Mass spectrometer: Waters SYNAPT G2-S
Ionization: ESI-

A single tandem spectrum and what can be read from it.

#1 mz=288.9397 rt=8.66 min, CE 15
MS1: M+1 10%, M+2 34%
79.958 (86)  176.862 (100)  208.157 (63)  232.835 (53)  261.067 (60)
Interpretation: No confident match or formula.
